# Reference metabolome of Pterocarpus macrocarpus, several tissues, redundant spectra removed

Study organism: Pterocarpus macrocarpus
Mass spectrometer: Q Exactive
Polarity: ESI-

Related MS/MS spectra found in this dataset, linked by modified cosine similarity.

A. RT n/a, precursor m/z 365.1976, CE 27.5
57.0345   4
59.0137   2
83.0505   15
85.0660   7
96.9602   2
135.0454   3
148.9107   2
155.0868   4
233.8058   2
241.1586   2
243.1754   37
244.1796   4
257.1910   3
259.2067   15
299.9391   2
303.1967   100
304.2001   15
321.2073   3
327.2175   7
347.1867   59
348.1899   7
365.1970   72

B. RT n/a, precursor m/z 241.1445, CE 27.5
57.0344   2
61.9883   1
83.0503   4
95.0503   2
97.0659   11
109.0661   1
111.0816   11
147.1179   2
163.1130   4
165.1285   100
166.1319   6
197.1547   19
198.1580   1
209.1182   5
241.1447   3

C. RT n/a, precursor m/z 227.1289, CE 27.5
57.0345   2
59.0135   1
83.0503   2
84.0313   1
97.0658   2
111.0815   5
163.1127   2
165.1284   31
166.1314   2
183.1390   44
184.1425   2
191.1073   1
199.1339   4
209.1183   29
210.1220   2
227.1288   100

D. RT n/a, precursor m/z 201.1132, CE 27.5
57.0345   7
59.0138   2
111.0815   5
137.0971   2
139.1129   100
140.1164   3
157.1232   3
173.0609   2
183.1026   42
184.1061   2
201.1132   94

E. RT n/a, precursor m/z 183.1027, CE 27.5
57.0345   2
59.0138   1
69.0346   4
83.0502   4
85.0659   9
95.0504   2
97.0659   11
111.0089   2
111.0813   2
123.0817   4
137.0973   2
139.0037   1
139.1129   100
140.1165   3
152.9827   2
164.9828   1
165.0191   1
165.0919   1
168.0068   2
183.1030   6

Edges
C vs D: delta m/z 26.0157, +C2H2
A vs D: delta m/z 164.0844, +C10H12O2
D vs E: delta m/z 18.0105, +H2O
B vs C: delta m/z 14.0156, +CH2

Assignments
D: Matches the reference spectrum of Sebacic acid. Formula C10H18O4, ion [M-H]-, structure O=C(O)CCCCCCCCC(=O)O. In shorthand, FA 10:1;O2.
C: The ion is C12H19O4-. Class: Fatty Acyls. Estimated probability 1.00.
A: The ion is C20H29O6-.
E: Ion C10H15O3-, likely [M-H]- of C10H16O3; structure open.
B: Level 3: related to the [M-H]- ion of 9-methoxycarbonyldec-9-enoic acid, C=C(CCCCCCCC(=O)O)C(=O)OC, with +CH2 (+14.0157 Da). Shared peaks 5, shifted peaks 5. Formula C13H22O4, [M-H]-. Most simply one more CH2 (methylated form or homolog), position undetermined. Treat the relationship as a lead only.
